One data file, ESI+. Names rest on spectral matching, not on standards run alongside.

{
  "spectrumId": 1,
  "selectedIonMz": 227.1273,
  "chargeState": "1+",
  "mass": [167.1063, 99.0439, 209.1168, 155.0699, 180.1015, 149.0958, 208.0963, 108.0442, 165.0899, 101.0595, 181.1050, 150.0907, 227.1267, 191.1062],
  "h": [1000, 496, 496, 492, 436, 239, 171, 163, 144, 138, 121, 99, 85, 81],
  "ann": ["C10H15O2+ (loss of C2H4O2)", "C5H7O2+ (loss of C7H12O2)", "C12H17O3+ (loss of H2O)", "C8H11O3+ (loss of C4H8O)", "", "C10H13O+ (loss of C2H6O3)", "", "", "C10H13O2+ (loss of C2H6O2)", "C5H9O2+ (loss of C7H10O2)", "", "", "precursor", "C12H15O2+ (loss of 2 H2O)"]
}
C12H19O4+; most likely C12H18O4 as [M+H]+. No structure assigned. Retention 167 s.

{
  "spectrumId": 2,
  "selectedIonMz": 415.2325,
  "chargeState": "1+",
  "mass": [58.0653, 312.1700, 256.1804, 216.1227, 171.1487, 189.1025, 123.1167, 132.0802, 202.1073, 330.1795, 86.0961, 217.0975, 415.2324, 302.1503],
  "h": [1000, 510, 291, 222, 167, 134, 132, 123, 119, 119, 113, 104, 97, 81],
  "ann": ["C3H8N+", "C18H22N3O2+ (loss of C4H9NO2)", "C16H22N3+ (loss of C6H9NO4)", "", "C9H19N2O+", "C11H13N2O+", "", "C9H10N+", "", "C18H24N3O3+ (loss of C4H7NO)", "C5H12N+", "C12H13N2O2+ (loss of C10H18N2O2)", "precursor", ""]
}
C22H30N4O4, [M+H]+: Tentoxin or an isomer (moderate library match). CC(C)CC1NC(=O)C(C)N(C)C(=O)CNC(=O)C(=Cc2ccccc2)N(C)C1=O. Retention 169 s.

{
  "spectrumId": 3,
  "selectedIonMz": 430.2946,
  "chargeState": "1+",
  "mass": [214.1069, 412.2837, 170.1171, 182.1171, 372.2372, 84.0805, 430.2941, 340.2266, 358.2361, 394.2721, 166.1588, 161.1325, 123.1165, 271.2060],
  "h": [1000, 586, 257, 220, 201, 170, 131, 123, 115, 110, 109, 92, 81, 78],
  "ann": ["C10H16NO4+", "C26H38NO3+ (loss of H2O)", "C9H16NO2+", "C10H16NO2+", "", "", "precursor", "C22H30NO2+ (loss of C4H10O2)", "C22H32NO3+ (loss of C4H8O)", "C26H36NO2+ (loss of 2 H2O)", "", "C12H17+", "", ""]
}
C26H39NO4, [M+H]+: CCC(C)c1c(O)c(C(=O)C2C3C(C)CC(C)CC3C=CC2C2(C)OC2C)c(O)n1C or an isomer (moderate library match). Retention 170 s.

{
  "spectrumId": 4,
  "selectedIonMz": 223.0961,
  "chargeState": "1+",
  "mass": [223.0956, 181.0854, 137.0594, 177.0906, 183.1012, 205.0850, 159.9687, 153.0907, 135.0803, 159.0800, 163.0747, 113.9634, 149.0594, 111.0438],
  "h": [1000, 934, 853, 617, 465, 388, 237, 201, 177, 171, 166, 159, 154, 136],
  "ann": ["precursor", "C10H13O3+ (loss of C2H2O)", "C8H9O2+ (loss of C4H6O2)", "C11H13O2+ (loss of CH2O2)", "", "C12H13O3+ (loss of H2O)", "", "C9H13O2+ (loss of C3H2O2)", "C9H11O+ (loss of C3H4O3)", "C11H11O+ (loss of CH2O2 + H2O)", "C10H11O2+ (loss of C2H4O2)", "", "C9H9O2+ (loss of C3H6O2)", "C6H7O2+ (loss of C6H8O2)"]
}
C12H15O4+; most likely C12H14O4 as [M+H]+. No structure assigned. Retention 170 s.

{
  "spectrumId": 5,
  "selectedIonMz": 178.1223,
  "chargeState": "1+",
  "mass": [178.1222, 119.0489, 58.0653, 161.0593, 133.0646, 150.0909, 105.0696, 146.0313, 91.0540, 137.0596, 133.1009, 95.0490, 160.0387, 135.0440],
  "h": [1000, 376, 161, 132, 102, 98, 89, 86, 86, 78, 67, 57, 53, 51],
  "ann": ["precursor", "C8H7O+ (loss of C3H9N)", "C3H8N+ (loss of C8H8O)", "", "C9H9O+ (loss of C2H7N)", "C9H12NO+ (loss of C2H4)", "C8H9+ (loss of C3H7NO)", "", "C7H7+ (loss of C4H9NO)", "", "C10H13+ (loss of CH3NO)", "C6H7O+ (loss of C5H9N)", "", ""]
}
Composition C11H16NO+; not identified further. Retention 172 s.
Chance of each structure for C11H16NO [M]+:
- (2-formylphenyl)methyl-trimethylazanium, C[N+](C)(C)Cc1ccccc1C=O, p=25%
- trimethyl(phenacyl)azanium, C[N+](C)(C)CC(=O)c1ccccc1, p=4%
- (3-formylphenyl)methyl-trimethylazanium, C[N+](C)(C)Cc1cccc(C=O)c1, p=3%
- not listed, p=68%

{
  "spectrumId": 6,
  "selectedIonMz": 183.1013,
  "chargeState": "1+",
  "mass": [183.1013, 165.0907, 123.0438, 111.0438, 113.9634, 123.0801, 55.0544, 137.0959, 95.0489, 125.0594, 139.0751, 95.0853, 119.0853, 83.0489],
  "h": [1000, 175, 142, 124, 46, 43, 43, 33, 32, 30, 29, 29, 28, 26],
  "ann": ["precursor", "C10H13O2+ (loss of H2O)", "C7H7O2+ (loss of C3H8O)", "C6H7O2+ (loss of C4H8O)", "", "C8H11O+ (loss of C2H4O2)", "C4H7+ (loss of C6H8O3)", "C9H13O+ (loss of CH2O2)", "C6H7O+ (loss of C4H8O2)", "C7H9O2+ (loss of C3H6O)", "C8H11O2+ (loss of C2H4O)", "C7H11+ (loss of C3H4O3)", "C9H11+ (loss of CH2O2 + H2O)", "C5H7O+ (loss of C5H8O2)"]
}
Composition C10H15O3+; not identified further. Retention 173 s.

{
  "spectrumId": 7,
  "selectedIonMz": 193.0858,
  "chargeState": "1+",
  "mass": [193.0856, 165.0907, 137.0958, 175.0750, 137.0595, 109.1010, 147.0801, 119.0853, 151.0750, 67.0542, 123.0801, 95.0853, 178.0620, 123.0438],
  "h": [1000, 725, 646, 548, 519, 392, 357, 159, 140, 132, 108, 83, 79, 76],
  "ann": ["precursor", "C10H13O2+ (loss of CO)", "C9H13O+ (loss of C2O2)", "C11H11O2+ (loss of H2O)", "C8H9O2+ (loss of C3H4O)", "C8H13+ (loss of C3O3)", "C10H11O+ (loss of CH2O2)", "C9H11+ (loss of C2H2O3)", "C9H11O2+ (loss of C2H2O)", "C5H7+ (loss of C6H6O3)", "C8H11O+ (loss of C3H2O2)", "C7H11+ (loss of C4H2O3)", "C10H10O3+•", "C7H7O2+ (loss of C4H6O)"]
}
Composition C11H13O3+; not identified further. Retention 174 s.

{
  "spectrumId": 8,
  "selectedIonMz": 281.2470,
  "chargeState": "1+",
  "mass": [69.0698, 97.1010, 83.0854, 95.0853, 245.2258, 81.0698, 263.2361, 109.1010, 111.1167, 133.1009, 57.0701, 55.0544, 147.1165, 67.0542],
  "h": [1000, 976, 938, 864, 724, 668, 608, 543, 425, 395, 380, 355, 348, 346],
  "ann": ["C5H9+", "C7H13+ (loss of C11H20O2)", "C6H11+ (loss of C12H22O2)", "C7H11+ (loss of C11H22O2)", "C18H29+ (loss of 2 H2O)", "C6H9+", "C18H31O+ (loss of H2O)", "C8H13+ (loss of C10H20O2)", "C8H15+ (loss of C10H18O2)", "C10H13+ (loss of C8H20O2)", "C4H9+", "", "C11H15+ (loss of C7H18O2)", "C5H7+"]
}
Lipid FA 18:2 (C18H32O2, [M+H]+), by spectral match. Retention 176 s.

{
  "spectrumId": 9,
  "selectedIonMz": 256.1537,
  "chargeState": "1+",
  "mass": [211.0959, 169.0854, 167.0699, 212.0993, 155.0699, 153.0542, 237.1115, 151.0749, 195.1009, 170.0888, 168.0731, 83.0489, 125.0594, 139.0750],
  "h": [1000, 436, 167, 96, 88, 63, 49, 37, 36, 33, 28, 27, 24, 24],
  "ann": ["C11H15O4+ (loss of C2H7N)", "C9H13O3+ (loss of C4H9NO)", "C9H11O3+ (loss of C4H11NO)", "", "C8H11O3+ (loss of C5H11NO)", "C8H9O3+ (loss of C5H13NO)", "", "", "", "", "", "", "", ""]
}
C13H22NO4+; most likely C13H18O4 as [M+NH4]+. No structure assigned. Retention 179 s.

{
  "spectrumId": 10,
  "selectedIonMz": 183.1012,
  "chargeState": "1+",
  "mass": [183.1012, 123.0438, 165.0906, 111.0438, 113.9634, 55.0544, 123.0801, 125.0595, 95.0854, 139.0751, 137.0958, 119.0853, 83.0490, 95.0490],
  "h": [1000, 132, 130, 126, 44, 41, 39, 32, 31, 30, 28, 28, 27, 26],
  "ann": ["precursor", "C7H7O2+ (loss of C3H8O)", "C10H13O2+ (loss of H2O)", "C6H7O2+ (loss of C4H8O)", "", "C4H7+ (loss of C6H8O3)", "C8H11O+ (loss of C2H4O2)", "C7H9O2+ (loss of C3H6O)", "C7H11+ (loss of C3H4O3)", "C8H11O2+ (loss of C2H4O)", "C9H13O+ (loss of CH2O2)", "C9H11+ (loss of CH2O2 + H2O)", "C5H7O+ (loss of C5H8O2)", "C6H7O+ (loss of C4H8O2)"]
}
Composition C10H15O3+; not identified further. Retention 184 s.

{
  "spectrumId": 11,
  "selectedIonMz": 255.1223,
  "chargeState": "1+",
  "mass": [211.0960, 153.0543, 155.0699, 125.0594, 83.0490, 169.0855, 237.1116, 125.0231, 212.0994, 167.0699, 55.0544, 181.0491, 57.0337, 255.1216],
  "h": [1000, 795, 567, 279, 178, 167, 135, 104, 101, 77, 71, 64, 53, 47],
  "ann": ["C11H15O4+ (loss of C2H4O)", "C8H9O3+ (loss of C5H10O2)", "C8H11O3+ (loss of C5H8O2)", "C7H9O2+ (loss of C6H10O3)", "C5H7O+ (loss of C8H12O4)", "C9H13O3+ (loss of C4H6O2)", "C13H17O4+ (loss of H2O)", "C6H5O3+ (loss of C7H14O2)", "", "C9H11O3+ (loss of C4H8O2)", "C4H7+", "C9H9O4+ (loss of C4H10O)", "C3H5O+ (loss of C10H14O4)", "precursor"]
}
C13H19O5+; most likely C13H18O5 as [M+H]+. No structure assigned. Retention 186 s.
Chance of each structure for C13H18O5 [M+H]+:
- Cc1c(O)cc(C(C)C(=O)C(C)C(C)O)oc1=O (in silico), p=12%
- not listed, p=88%

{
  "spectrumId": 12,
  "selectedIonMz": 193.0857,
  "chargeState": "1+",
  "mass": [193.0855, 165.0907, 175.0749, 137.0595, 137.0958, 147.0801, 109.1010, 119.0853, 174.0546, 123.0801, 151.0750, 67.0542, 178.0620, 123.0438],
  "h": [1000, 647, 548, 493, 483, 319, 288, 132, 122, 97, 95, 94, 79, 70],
  "ann": ["precursor", "C10H13O2+ (loss of CO)", "C11H11O2+ (loss of H2O)", "C8H9O2+ (loss of C3H4O)", "C9H13O+ (loss of C2O2)", "C10H11O+ (loss of CH2O2)", "C8H13+ (loss of C3O3)", "C9H11+ (loss of C2H2O3)", "", "C8H11O+ (loss of C3H2O2)", "C9H11O2+ (loss of C2H2O)", "C5H7+ (loss of C6H6O3)", "C10H10O3+•", "C7H7O2+ (loss of C4H6O)"]
}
Composition C11H13O3+; not identified further. Retention 186 s.

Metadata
Source given for the study: Alternaria
Mass spectrometer: Q Exactive
Study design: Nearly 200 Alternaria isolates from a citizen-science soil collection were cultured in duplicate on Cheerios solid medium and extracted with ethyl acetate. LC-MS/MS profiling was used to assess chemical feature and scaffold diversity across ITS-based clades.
Time: 3 weeks
Material: fungal culture extract
Method: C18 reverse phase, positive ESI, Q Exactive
Extract: ethyl acetate
Dataset: Chemical and Genetic Fungal Diversity
Tags: LCMS, ALTERNARIA
